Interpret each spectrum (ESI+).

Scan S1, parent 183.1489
55.0545	83 [C4H7+],
57.0701	412 [C4H9+],
72.0807	999 [C4H10N+],
83.0490	118 [C5H7O+],
84.0806	35,
100.0755	894 [C5H10NO+],
156.1380	57 [C9H18NO+]
ID: Composition C10H19N2O+; not identified further. Confidence 1.00. RT = 2.6 min

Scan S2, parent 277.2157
55.0545	120 [C4H7+],
67.0542	294 [C5H7+],
69.0699	113 [C5H9+],
71.0855	142 [C5H11+],
79.0541	321 [C6H7+],
81.0698	286 [C6H9+],
91.0541	178 [C7H7+],
93.0697	466 [C7H9+],
95.0854	177 [C7H11+],
105.0697	134 [C8H9+],
107.0853	238 [C8H11+],
121.1010	154 [C9H13+],
135.1166	172 [C10H15+],
277.2156	999 [C18H29O2+ precursor]
ID: Composition C18H29O2+; not identified further. Confidence 1.00. RT = 2.9 min

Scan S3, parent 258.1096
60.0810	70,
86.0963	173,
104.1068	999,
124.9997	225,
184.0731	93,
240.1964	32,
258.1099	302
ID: Unassigned. RT = 2.7 min

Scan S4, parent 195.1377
67.0543	712 [C5H7+],
79.0542	450 [C6H7+],
81.0698	999 [C6H9+],
91.0541	302 [C7H7+],
93.0698	694 [C7H9+],
95.0490	227 [C6H7O+],
95.0854	361 [C7H11+],
107.0854	320 [C8H11+],
109.9585	503,
133.1010	229 [C10H13+],
135.1166	320 [C10H15+],
149.1323	279 [C11H17+],
177.0543	233,
195.1382	329 [C12H19O2+ precursor]
ID: Composition C12H19O2+; not identified further. Confidence 1.00. RT = 2.9 min

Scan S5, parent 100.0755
53.0389	20,
55.0181	29 [C3H3O+],
55.0545	624 [C4H7+],
56.0497	36 [C3H6N+],
57.0701	391 [C4H9+],
72.0444	47 [C3H6NO+],
72.0807	60 [C4H10N+],
82.0285	20,
82.0651	47 [C5H8N+],
83.0126	48,
83.0491	435 [C5H7O+],
83.0855	34,
100.0756	999 [C5H10NO+ precursor]
ID: Composition C5H10NO+; not identified further. Confidence 1.00. RT = 2.8 min

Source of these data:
Sample origin: Mus musculus
Instrument: Q Exactive
Health: Chagas disease (infected)
Material: stomach tissue
Time: 89 days
Stomach position: middle
Method: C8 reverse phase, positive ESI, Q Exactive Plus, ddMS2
Study: Mice GIMap Stomach Positive
